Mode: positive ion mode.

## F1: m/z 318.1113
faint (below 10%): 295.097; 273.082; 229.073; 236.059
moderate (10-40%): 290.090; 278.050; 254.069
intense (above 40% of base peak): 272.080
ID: Not annotated. It comes off at 0.4 min.

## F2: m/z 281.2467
moderate (10-40%): 55.054 [C4H7+]; 57.070 [C4H9+]; 67.054 [C5H7+]; 133.101 [C10H13+]; 161.132; 107.085 [C8H11+]; 149.132 [C11H17+]; 121.101 [C9H13+]; 119.085 [C9H11+]; 147.116 [C11H15+]; 93.070 [C7H9+]; 71.085 [C5H11+]; 123.117 [C9H15+]; 263.236 [C18H31O+ loss of H2O]
intense (above 40% of base peak): 69.070 [C5H9+]; 83.085 [C6H11+]; 97.101 [C7H13+]; 95.085 [C7H11+]; 81.070 [C6H9+]; 109.101 [C8H13+]; 245.226 [C18H29+ loss of 2 H2O]; 111.117 [C8H15+]
ID: Composition C18H33O2+; not identified further. Likely class: Fatty Acyls. Estimated probability 1.00. It comes off at 0.4 min.

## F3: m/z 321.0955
moderate (10-40%): 257.080 [C15H13O4+ loss of CH2O2 + H2O]; 256.908; 200.918; 243.065 [C14H11O4+ loss of C2H6O3]; 123.044 [C7H7O2+]; 163.111; 215.070 [C13H11O3+]; 303.085 [C16H15O6+ loss of H2O]; 219.064 [C12H11O4+]; 321.096 [C16H17O7+ precursor]; 275.089; 303.159; 280.046; 137.023 [C7H5O3+]; 285.147; 289.070 [C15H13O6+ loss of CH4O]; 218.928
intense (above 40% of base peak): 261.075 [C14H13O5+ loss of C2H4O2]; 247.059 [C13H11O5+ loss of C3H6O2]; 149.059 [C9H9O2+]; 228.913; 274.918
ID: Best ion formula, uncertain: C16H17O7+. Estimated probability 0.63. It comes off at 0.4 min.

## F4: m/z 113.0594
faint (below 10%): 95.049 [C6H7O+ loss of H2O]; 90.947; 96.008; 71.049 [C4H7O+ loss of C2H2O]; 68.049; 69.070 [C5H9+ loss of CO2]; 85.065 [C5H9O+ loss of CO]; 79.054; 95.085; 57.034 [C3H5O+ loss of C3H4O]; 108.958; 70.065; 70.037; 86.060; 95.013; 97.065
moderate (10-40%): 72.937; 67.054 [C5H7+ loss of CH2O2]; 96.080; 70.029
intense (above 40% of base peak): 113.059 [C6H9O2+ precursor]; 69.033 [C4H5O+ loss of C2H4O]
ID: Composition C6H9O2+; not identified further. Estimated probability 1.00. It comes off at 0.4 min.
Structure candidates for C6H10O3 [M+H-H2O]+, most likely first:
  (Hydroxyethyl)methacrylate, C=C(C)C(=O)OCCO: 14%
  none of these: 86%

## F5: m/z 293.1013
faint (below 10%): 258.083; 239.069 [C15H11O3+ loss of 3 H2O]; 211.075 [C14H11O2+ loss of CH6O4]; 228.913; 213.091 [C14H13O2+ loss of CH4O4]; 231.101 [C14H15O3+ loss of CH2O3]; 215.069 [C13H11O3+ loss of C2H6O3]; 198.067; 69.033 [C4H5O+]; 243.064; 246.924; 197.059 [C13H9O2+ loss of C2H8O4]; 288.052; 95.085; 276.094; 203.106 [C13H15O2+ loss of C2H2O4]; 191.106 [C12H15O2+]; 230.088
moderate (10-40%): 275.091 [C15H15O5+ loss of H2O]; 229.086 [C14H13O3+ loss of CH2O2 + H2O]; 201.090 [C13H13O2+ loss of C2H4O4]
intense (above 40% of base peak): 257.080 [C15H13O4+ loss of 2 H2O]
ID: C15H16O6, seen as [M+H]+. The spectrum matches Altenuene, COc1cc(O)c2c(c1)C1=CC(O)C(O)CC1(C)OC2=O (MSI level 2). Compound class: Organoheterocyclic compounds / Benzopyrans. It comes off at 0.5 min.

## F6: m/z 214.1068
faint (below 10%): 85.065 [C5H9O+]; 149.940; 173.100; 196.096; 102.018; 153.054; 154.086; 81.070; 69.070; 95.085; 129.091; 125.059; 131.930
moderate (10-40%): 214.107 [C10H16NO4+ precursor]; 57.070 [C4H9+]; 86.096 [C5H12N+]
intense (above 40% of base peak): 172.096 [C8H14NO3+ loss of C2H2O]
ID: Composition C10H16NO4+; not identified further. Estimated probability 1.00. It comes off at 0.5 min.

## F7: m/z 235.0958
faint (below 10%): 174.067; 217.049; 194.053; 179.106 [C11H15O2+ loss of C2O2]; 175.111; 119.085 [C9H11+]; 218.089; 208.014; 189.127; 159.116; 81.070 [C6H9+]; 158.072; 129.069
moderate (10-40%): 189.090 [C12H13O2+ loss of CH2O2]; 175.075 [C11H11O2+ loss of C2H4O2]; 191.070 [C11H11O3+ loss of C2H4O]; 207.065 [C11H11O4+ loss of C2H4]; 161.096 [C11H13O+ loss of C2H2O3]; 185.059 [C12H9O2+ loss of CH6O2]
intense (above 40% of base peak): 193.049 [C10H9O4+ loss of C3H6]; 217.085 [C13H13O3+ loss of H2O]; 235.096 [C13H15O4+ precursor]
ID: Ion C13H15O4+, likely [M+H]+ of C13H14O4; structure open. Estimated probability 0.81. It comes off at 0.5 min.

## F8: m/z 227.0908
faint (below 10%): 209.080 [C11H13O4+ loss of H2O]; 186.956; 146.961; 128.950; 141.054 [C7H9O3+ loss of C4H6O2]; 167.034 [C8H7O4+ loss of C3H8O]; 209.115; 163.111; 162.007; 184.069; 95.085 [C7H11+]; 137.060; 199.019
moderate (10-40%): 163.940; 167.070 [C9H11O3+ loss of C2H4O2]; 181.950; 151.075 [C9H11O2+ loss of C2H4O3]; 90.976; 165.054 [C9H9O3+ loss of C2H6O2]; 123.044 [C7H7O2+]
intense (above 40% of base peak): 183.065 [C9H11O4+ loss of C2H4O]; 227.091 [C11H15O5+ precursor]
ID: Ion C11H15O5+, likely [M+H]+ of C11H14O5; structure open. Estimated probability 0.96. It comes off at 0.5 min.
Structure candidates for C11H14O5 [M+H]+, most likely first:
  pyrenocine B, COc1cc(=O)oc(C)c1C(=O)CC(C)O: 26%
  Cc1c(O)c2c(oc1=O)C(C)(O)C(C)OC2: 4%
  none of these: 70%

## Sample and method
Instrument: Q Exactive
This injection: method: C18 reverse phase, positive ESI, Q Exactive; run type: pooled QC
Title: Chemical and Genetic Fungal Diversity
MassIVE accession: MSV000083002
